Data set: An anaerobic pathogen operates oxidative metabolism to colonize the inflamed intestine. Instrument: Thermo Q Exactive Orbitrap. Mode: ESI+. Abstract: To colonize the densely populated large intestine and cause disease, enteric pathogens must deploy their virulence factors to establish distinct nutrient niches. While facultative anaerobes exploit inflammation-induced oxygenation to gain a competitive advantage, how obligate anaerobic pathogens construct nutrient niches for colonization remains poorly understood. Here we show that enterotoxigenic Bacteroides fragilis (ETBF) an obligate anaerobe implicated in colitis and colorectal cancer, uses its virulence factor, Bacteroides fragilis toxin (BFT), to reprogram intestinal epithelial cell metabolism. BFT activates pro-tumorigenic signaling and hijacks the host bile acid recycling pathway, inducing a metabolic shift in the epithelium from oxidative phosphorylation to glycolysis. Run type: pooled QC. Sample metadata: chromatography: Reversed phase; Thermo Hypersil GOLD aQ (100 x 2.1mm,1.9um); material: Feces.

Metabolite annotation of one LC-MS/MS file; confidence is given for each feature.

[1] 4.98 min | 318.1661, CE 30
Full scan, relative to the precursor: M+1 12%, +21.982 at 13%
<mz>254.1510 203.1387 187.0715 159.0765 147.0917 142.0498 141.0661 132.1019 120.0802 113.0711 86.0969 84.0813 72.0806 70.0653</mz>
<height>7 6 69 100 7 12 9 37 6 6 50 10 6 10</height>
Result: Peaks explained: 187.0715 C7H11N2O4+, 159.0765 C6H11N2O3+, 142.0498 C6H8NO3+, 132.1019 C6H14NO2+, 86.0969 C5H12N+, 84.0813 C5H10N+. Likely formula C13H23N3O6 ([M+H]+, ion C13H24N3O6+). (p = 0.96).
Chance of each structure for C13H23N3O6 [M+H]+: Asp-Ala-Leu, CC(C)CC(NC(=O)C(C)NC(=O)C(N)CC(=O)O)C(=O)O, p=0.18 | Asp-Ala-Ile, CCC(C)C(NC(=O)C(C)NC(=O)C(N)CC(=O)O)C(=O)O, p=0.11 | none of these, p=0.71

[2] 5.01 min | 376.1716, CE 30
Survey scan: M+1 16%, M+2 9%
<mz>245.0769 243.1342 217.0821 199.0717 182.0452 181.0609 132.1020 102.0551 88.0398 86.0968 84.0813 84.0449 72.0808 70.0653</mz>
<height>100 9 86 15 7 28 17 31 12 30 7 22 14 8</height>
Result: Fragment formulas: 245.0769 C9H13N2O6+, 217.0821 C8H13N2O5+. Likely formula C15H25N3O8 ([M+H]+, ion C15H26N3O8+). Class: Polypeptides. (p = 0.98).
Chance of each structure for C15H25N3O8 [M+H]+: Asp-Glu-Leu, CC(C)CC(NC(=O)C(CCC(=O)O)NC(=O)C(N)CC(=O)O)C(=O)O, p=0.10 | Asp-Glu-Ile, CCC(C)C(NC(=O)C(CCC(=O)O)NC(=O)C(N)CC(=O)O)C(=O)O, p=0.07 | Glu-Asp-Ile, CCC(C)C(NC(=O)C(CC(=O)O)NC(=O)C(N)CCC(=O)O)C(=O)O, p=0.04 | none of these, p=0.79

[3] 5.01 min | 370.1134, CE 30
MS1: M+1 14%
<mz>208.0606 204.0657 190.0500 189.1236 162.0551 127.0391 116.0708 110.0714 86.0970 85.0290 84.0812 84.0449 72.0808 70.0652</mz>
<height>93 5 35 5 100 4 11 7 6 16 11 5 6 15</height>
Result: Likely formula C16H19NO9 ([M+H]+, ion C16H20NO9+). (p = 0.98).
Chance of each structure for C16H19NO9 [M+H]+: 7-hydroxy-2-oxindole-3-acetic acid beta-glucoside, O=C(O)CC1C(=O)Nc2c(OC3OC(CO)C(O)C(O)C3O)cccc21, p=0.22 | none of these, p=0.78

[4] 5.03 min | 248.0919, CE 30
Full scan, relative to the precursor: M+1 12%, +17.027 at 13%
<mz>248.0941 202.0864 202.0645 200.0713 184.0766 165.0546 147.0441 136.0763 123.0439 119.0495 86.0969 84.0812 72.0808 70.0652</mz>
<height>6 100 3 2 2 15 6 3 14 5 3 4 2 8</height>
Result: Assigned ions: 202.0864 C12H12NO2+, 165.0546 C9H9O3+, 123.0439 C7H7O2+. Likely formula C13H13NO4 ([M+H]+, ion C13H14NO4+). (p = 0.92).
Chance of each structure for C13H13NO4 [M+H]+: 2-(but-2-ynoylamino)-3-(4-hydroxyphenyl)propanoic acid, CC#CC(=O)NC(Cc1ccc(O)cc1)C(=O)O, p=0.30 | none of these, p=0.70

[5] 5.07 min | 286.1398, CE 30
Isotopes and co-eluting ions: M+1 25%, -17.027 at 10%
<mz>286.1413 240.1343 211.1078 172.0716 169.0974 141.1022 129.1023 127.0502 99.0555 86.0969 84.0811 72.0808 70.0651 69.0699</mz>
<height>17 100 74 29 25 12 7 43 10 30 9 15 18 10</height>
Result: Main product ions: 240.1343 C11H18N3O3+, 211.1078 C10H15N2O3+. Best ion formula, uncertain: C12H20N3O5+. (p = 0.78)

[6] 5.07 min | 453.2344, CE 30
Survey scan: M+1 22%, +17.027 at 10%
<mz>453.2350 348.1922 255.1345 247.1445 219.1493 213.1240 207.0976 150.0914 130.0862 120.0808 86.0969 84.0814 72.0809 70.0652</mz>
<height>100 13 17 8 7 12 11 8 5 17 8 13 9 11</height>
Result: Assigned ions: 255.1345 C12H19N2O4+, 120.0808 C8H10N+. Likely formula C21H32N4O7 ([M+H]+, ion C21H33N4O7+). Class: Polypeptides. (p = 0.96)

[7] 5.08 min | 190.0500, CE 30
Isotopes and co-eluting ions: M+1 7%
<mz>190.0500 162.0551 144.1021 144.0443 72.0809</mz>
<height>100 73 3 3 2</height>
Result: Likely formula C10H7NO3 ([M+H]+, ion C10H8NO3+). (p = 0.97).
Chance of each structure for C10H7NO3 [M+H]+: Kynurenic acid, O=C(O)c1cc(=O)c2ccccc2[nH]1, p=0.30 | 8-hydroxy-2-quinolinecarboxylic acid, O=C(O)c1ccc2cccc(O)c2n1, p=0.05 | none of these, p=0.65

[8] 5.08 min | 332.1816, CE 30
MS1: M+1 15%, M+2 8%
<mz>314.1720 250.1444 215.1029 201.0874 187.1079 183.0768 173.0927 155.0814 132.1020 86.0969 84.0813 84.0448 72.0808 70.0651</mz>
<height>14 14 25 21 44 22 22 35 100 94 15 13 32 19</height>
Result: Main product ions: 187.1079 C8H15N2O3+, 132.1020 C6H14NO2+, 86.0969 C5H12N+. Likely formula C14H25N3O6 ([M+H]+, ion C14H26N3O6+). (p = 0.97)

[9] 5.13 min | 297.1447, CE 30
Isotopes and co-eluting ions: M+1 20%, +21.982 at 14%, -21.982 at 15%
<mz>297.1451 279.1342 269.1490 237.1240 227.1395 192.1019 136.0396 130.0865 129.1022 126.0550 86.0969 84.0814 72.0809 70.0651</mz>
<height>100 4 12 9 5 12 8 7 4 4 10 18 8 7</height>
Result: Fragment formulas: 269.1490 C13H21N2O4+, 192.1019 C11H14NO2+, 84.0814 C5H10N+. Best ion formula, uncertain: C14H21N2O5+. (p = 0.87)

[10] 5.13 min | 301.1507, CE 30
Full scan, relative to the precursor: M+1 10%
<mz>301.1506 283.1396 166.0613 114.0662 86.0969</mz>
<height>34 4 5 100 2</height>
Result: Main product ions: 283.1396 C12H19N4O4+, 166.0613 C7H8N3O2+, 114.0662 C4H8N3O+. Likely formula C12H20N4O5 ([M+H]+, ion C12H21N4O5+). (p = 0.84)

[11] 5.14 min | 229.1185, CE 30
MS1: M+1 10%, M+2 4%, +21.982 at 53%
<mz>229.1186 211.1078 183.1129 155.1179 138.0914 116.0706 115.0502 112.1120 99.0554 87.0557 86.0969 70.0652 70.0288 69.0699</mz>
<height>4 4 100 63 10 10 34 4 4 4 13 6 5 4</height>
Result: Fragment formulas: 183.1129 C9H15N2O2+, 155.1179 C8H15N2O+, 115.0502 C4H7N2O2+, 86.0969 C5H12N+. Ion formula C10H17N2O4+; adduct and structure open. Class: Carboxylic acids and derivatives. (p = 1.00)

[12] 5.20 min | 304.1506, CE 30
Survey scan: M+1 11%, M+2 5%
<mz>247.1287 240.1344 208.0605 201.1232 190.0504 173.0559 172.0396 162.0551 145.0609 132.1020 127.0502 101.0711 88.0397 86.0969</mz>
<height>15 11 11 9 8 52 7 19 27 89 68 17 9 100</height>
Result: Peaks explained: 132.1020 C6H14NO2+, 86.0969 C5H12N+. Likely formula C12H21N3O6 ([M+H]+, ion C12H22N3O6+). (p = 0.96).
Chance of each structure for C12H21N3O6 [M+H]+: Gly-Asp-Leu, CC(C)CC(NC(=O)C(CC(=O)O)NC(=O)CN)C(=O)O, p=0.11 | Gly-Asp-Ile, CCC(C)C(NC(=O)C(CC(=O)O)NC(=O)CN)C(=O)O, p=0.11 | none of these, p=0.78

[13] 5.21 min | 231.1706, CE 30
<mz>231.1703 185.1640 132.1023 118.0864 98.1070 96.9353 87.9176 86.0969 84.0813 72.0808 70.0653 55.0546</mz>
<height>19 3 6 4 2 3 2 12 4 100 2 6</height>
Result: Fragment formulas: 132.1023 C6H14NO2+, 86.0969 C5H12N+, 84.0813 C5H10N+, 72.0808 C4H10N+, 55.0546 C4H7+. Likely formula C11H22N2O3 ([M+H]+, ion C11H23N2O3+). (p = 1.00).
Chance of each structure for C11H22N2O3 [M+H]+: Valylleucine, CC(C)CC(NC(=O)C(N)C(C)C)C(=O)O, p=0.08 | ValylIsoleucine, CCC(C)C(NC(=O)C(N)C(C)C)C(=O)O, p=0.05 | none of these, p=0.87

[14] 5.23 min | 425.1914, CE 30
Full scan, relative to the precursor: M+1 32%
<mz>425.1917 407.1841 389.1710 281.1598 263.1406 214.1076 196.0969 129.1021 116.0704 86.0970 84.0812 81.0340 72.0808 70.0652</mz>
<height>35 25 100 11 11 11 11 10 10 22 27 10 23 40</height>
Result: Fragments: 389.1710 C20H25N2O6+, 84.0812 C5H10N+, 72.0808 C4H10N+, 70.0652 C4H8N+. Likely formula C20H28N2O8 ([M+H]+, ion C20H29N2O8+). Class: Carboxylic acids and derivatives. (p = 0.96).
Chance of each structure for C20H28N2O8 [M+H]+: O=C(O)C(Cc1ccccc1)NC(=O)C1CCCN1CC(=O)C(O)C(O)C(O)CO (in silico), p=0.10 | O=C(O)C(Cc1ccccc1)NC(=O)C1CCCN1CC1(O)OC(CO)C(O)C1O (in silico), p=0.09 | none of these, p=0.81

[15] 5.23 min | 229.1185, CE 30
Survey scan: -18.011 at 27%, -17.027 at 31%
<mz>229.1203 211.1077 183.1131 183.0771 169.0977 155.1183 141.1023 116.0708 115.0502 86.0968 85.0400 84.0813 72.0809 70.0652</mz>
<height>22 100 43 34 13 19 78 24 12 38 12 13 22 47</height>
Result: Fragments: 211.1077 C10H15N2O3+, 183.1131 C9H15N2O2+, 141.1023 C7H13N2O+, 70.0652 C4H8N+. Likely formula C10H16N2O4 ([M+H]+, ion C10H17N2O4+). Class: Carboxylic acids and derivatives. (p = 0.97).
Chance of each structure for C10H16N2O4 [M+H]+: CC(C)CC1NC(=O)C(CC(=O)O)NC1=O, p=0.17 | 2-(5-butan-2-yl-3,6-dioxopiperazin-2-yl)acetic acid, CCC(C)C1NC(=O)C(CC(=O)O)NC1=O (in silico), p=0.04 | none of these, p=0.79

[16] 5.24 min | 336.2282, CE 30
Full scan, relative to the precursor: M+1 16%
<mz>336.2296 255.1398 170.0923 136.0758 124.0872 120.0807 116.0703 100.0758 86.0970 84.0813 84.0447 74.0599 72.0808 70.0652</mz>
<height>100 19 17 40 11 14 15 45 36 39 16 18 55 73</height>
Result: Likely formula C18H29N3O3 ([M+H]+, ion C18H30N3O3+). (p = 0.84)

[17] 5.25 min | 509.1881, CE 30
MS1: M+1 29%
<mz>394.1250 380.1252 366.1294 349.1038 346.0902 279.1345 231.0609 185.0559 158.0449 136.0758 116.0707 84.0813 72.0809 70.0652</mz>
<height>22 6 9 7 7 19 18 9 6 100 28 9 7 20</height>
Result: Main product ions: 394.1250 C17H20N3O8+, 136.0758 C8H10NO+, 116.0707 C5H10NO2+. Likely formula C22H28N4O10 ([M+H]+, ion C22H29N4O10+). (p = 0.98).
Chance of each structure for C22H28N4O10 [M+H]+: NC(CC(=O)O)C(=O)NC(CC(=O)O)C(=O)NC(Cc1ccc(O)cc1)C(=O)N1CCCC1C(=O)O (in silico), p=0.22 | none of these, p=0.78

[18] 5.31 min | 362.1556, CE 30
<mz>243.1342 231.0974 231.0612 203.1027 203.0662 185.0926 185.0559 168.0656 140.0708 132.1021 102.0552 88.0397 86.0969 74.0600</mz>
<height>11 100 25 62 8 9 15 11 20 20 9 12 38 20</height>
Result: Assigned ions: 231.0974 C9H15N2O5+, 203.1027 C8H15N2O4+, 86.0969 C5H12N+. Likely formula C14H23N3O8 ([M+H]+, ion C14H24N3O8+). (p = 1.00).
Chance of each structure for C14H23N3O8 [M+H]+: Asp-Asp-Ile, CCC(C)C(NC(=O)C(CC(=O)O)NC(=O)C(N)CC(=O)O)C(=O)O, p=0.05 | Asp-Asp-Leu, CC(C)CC(NC(=O)C(CC(=O)O)NC(=O)C(N)CC(=O)O)C(=O)O, p=0.05 | none of these, p=0.90

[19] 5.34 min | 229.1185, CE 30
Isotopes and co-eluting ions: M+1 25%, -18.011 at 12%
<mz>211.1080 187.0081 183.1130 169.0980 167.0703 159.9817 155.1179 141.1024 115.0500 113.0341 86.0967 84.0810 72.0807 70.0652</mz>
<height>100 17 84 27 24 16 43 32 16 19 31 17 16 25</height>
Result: Main product ions: 211.1080 C10H15N2O3+, 183.1130 C9H15N2O2+, 169.0980 C8H13N2O2+, 155.1179 C8H15N2O+, 141.1024 C7H13N2O+, 86.0967 C5H12N+. Likely formula C10H16N2O4 ([M+H]+, ion C10H17N2O4+). (p = 0.98).
Chance of each structure for C10H16N2O4 [M+H]+: CC(C)CC1NC(=O)C(CC(=O)O)NC1=O, p=0.23 | 2-(5-butan-2-yl-3,6-dioxopiperazin-2-yl)acetic acid, CCC(C)C1NC(=O)C(CC(=O)O)NC1=O (in silico), p=0.13 | none of these, p=0.64

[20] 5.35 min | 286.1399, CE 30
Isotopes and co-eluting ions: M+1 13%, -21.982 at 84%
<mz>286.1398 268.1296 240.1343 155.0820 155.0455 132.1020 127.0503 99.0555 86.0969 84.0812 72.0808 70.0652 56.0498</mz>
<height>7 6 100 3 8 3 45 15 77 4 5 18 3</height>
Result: Fragments: 240.1343 C11H18N3O3+, 155.0455 C6H7N2O3+, 127.0503 C5H7N2O2+, 99.0555 C4H7N2O+, 86.0969 C5H12N+, 70.0652 C4H8N+. Best ion formula, uncertain: C12H20N3O5+. (p = 0.78)

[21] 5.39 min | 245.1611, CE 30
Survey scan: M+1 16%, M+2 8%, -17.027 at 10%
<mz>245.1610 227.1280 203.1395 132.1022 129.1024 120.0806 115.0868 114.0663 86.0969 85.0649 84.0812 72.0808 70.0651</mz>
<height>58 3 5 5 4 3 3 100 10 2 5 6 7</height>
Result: Main product ions: 114.0663 C4H8N3O+, 86.0969 C5H12N+, 72.0808 C4H10N+, 70.0651 C4H8N+. Likely formula C10H20N4O3 ([M+H]+, ion C10H21N4O3+). (p = 0.96).
Chance of each structure for C10H20N4O3 [M+H]+: CCC(C)C(NC(=O)CN(C)C(=N)N)C(=O)O, p=0.11 | CC(C)CC(NC(=O)CN(C)C(=N)N)C(=O)O, p=0.10 | none of these, p=0.79

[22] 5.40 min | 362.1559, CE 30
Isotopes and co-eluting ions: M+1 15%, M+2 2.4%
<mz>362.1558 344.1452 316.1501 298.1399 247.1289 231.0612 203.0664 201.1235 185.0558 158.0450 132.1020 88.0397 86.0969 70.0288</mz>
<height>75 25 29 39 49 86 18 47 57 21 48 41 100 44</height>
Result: Assigned ions: 247.1289 C10H19N2O5+, 231.0612 C8H11N2O6+, 201.1235 C9H17N2O3+, 185.0558 C7H9N2O4+, 132.1020 C6H14NO2+, 86.0969 C5H12N+. Likely formula C14H23N3O8 ([M+H]+, ion C14H24N3O8+). Class: Peptidomimetics. (p = 0.99).
Chance of each structure for C14H23N3O8 [M+H]+: Asp-Asp-Ile, CCC(C)C(NC(=O)C(CC(=O)O)NC(=O)C(N)CC(=O)O)C(=O)O, p=0.12 | Asp-Asp-Leu, CC(C)CC(NC(=O)C(CC(=O)O)NC(=O)C(N)CC(=O)O)C(=O)O, p=0.11 | none of these, p=0.77

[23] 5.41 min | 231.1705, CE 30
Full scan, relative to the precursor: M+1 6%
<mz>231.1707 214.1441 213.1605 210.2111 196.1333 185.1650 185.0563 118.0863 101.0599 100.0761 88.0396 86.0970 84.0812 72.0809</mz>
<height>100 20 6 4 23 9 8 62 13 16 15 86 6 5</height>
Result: Assigned ions: 214.1441 C11H20NO3+, 196.1333 C11H18NO2+, 118.0863 C5H12NO2+, 86.0970 C5H12N+. Likely formula C11H22N2O3 ([M+H]+, ion C11H23N2O3+). Class: Carboxylic acids and derivatives. (p = 0.97)

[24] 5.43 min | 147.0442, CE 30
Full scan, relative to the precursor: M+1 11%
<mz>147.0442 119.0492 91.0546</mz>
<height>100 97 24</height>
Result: Main product ions: 119.0492 C8H7O+, 91.0546 C7H7+. Ion formula C9H7O2+; adduct and structure open. (p = 0.99)

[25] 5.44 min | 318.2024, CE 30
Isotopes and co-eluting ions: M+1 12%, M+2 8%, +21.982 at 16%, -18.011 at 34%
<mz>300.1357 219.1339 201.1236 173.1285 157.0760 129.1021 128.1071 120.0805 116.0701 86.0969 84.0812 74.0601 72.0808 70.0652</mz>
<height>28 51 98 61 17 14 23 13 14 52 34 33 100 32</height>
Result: Fragment formulas: 201.1236 C9H17N2O3+, 173.1285 C8H17N2O2+, 86.0969 C5H12N+, 72.0808 C4H10N+. Likely formula C14H27N3O5 ([M+H]+, ion C14H28N3O5+). (p = 0.97).
Chance of each structure for C14H27N3O5 [M+H]+: Val-Thr-Val, CC(C)C(N)C(=O)NC(C(=O)NC(C(=O)O)C(C)C)C(C)O, p=0.26 | none of these, p=0.74

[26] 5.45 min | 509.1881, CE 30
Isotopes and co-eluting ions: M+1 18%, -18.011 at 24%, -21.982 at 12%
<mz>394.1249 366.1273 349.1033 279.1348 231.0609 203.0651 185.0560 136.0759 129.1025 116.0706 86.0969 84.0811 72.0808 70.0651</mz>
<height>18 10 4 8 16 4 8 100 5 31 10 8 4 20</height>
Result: Assigned ions: 394.1249 C17H20N3O8+, 231.0609 C8H11N2O6+, 136.0759 C8H10NO+, 116.0706 C5H10NO2+, 86.0969 C5H12N+, 70.0651 C4H8N+. Likely formula C22H28N4O10 ([M+H]+, ion C22H29N4O10+). (p = 0.98).
Chance of each structure for C22H28N4O10 [M+H]+: NC(CC(=O)O)C(=O)NC(CC(=O)O)C(=O)NC(Cc1ccc(O)cc1)C(=O)N1CCCC1C(=O)O (in silico), p=0.22 | none of these, p=0.78

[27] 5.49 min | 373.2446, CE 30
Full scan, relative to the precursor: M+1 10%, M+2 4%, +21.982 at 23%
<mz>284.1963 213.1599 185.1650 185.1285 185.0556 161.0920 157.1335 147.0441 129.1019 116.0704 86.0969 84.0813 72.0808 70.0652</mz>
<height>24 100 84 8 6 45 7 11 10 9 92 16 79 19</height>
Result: Fragments: 284.1963 C14H26N3O3+, 213.1599 C11H21N2O2+, 185.1650 C10H21N2O+, 161.0920 C6H13N2O3+, 86.0969 C5H12N+, 72.0808 C4H10N+. Likely formula C17H32N4O5 ([M+H]+, ion C17H33N4O5+). (p = 0.96).
Chance of each structure for C17H32N4O5 [M+H]+: CCC(C)C(NC(=O)C(N)C(C)C)C(=O)NC(C)C(=O)NC(C)C(=O)O (in silico), p=0.15 | none of these, p=0.85

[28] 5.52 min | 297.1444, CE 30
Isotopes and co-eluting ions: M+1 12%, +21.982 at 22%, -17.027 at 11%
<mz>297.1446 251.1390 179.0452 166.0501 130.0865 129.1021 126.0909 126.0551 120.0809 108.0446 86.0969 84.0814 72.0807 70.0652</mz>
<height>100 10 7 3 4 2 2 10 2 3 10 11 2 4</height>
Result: Fragment formulas: 251.1390 C13H19N2O3+, 126.0551 C6H8NO2+, 86.0969 C5H12N+, 84.0814 C5H10N+. Likely formula C14H20N2O5 ([M+H]+, ion C14H21N2O5+). Class: Carboxylic acids and derivatives. (p = 0.85)

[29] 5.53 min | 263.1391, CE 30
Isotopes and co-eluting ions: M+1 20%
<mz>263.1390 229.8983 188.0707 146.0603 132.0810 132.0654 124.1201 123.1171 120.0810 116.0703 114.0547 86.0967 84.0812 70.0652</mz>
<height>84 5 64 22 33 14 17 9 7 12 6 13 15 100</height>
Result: Fragment formulas: 188.0707 C11H10NO2+, 146.0603 C9H8NO+, 132.0810 C9H10N+, 70.0652 C4H8N+. Likely formula C14H18N2O3 ([M+H]+, ion C14H19N2O3+). (p = 0.98)

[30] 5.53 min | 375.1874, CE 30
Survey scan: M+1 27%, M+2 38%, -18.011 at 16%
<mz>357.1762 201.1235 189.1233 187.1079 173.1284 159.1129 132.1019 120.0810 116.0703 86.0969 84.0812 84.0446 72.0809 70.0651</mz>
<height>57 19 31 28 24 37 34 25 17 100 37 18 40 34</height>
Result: Fragments: 357.1762 C15H25N4O6+, 86.0969 C5H12N+, 72.0809 C4H10N+. Best ion formula, uncertain: C15H27N4O7+. (p = 0.85).
Chance of each structure for C15H26N4O7 [M+H]+: Gln-Asp-Ile, CCC(C)C(NC(=O)C(CC(=O)O)NC(=O)C(N)CCC(N)=O)C(=O)O, p=0.16 | none of these, p=0.84

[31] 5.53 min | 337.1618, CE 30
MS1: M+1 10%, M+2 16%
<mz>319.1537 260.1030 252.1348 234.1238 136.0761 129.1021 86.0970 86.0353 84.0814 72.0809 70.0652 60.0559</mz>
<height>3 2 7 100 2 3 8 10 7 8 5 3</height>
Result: Best ion formula, uncertain: C14H21N6O4+. This ion alone may not settle the call. (p = 0.71)

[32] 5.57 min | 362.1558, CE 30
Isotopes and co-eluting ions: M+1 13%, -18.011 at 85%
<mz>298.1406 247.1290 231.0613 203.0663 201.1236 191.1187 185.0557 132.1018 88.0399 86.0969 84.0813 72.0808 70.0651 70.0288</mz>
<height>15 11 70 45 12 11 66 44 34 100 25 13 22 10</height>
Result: Assigned ions: 231.0613 C8H11N2O6+, 86.0969 C5H12N+. Likely formula C14H23N3O8 ([M+H]+, ion C14H24N3O8+). (p = 0.95).
Chance of each structure for C14H23N3O8 [M+H]+: Asp-Asp-Leu, CC(C)CC(NC(=O)C(CC(=O)O)NC(=O)C(N)CC(=O)O)C(=O)O, p=0.08 | Asp-Asp-Ile, CCC(C)C(NC(=O)C(CC(=O)O)NC(=O)C(N)CC(=O)O)C(=O)O, p=0.08 | none of these, p=0.84

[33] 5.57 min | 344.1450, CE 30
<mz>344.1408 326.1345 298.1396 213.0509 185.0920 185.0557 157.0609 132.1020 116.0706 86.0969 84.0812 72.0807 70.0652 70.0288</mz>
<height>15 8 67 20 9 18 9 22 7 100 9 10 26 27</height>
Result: Ion formula C14H22N3O7+; adduct and structure open. This ion alone may not settle the call. (p = 0.97)
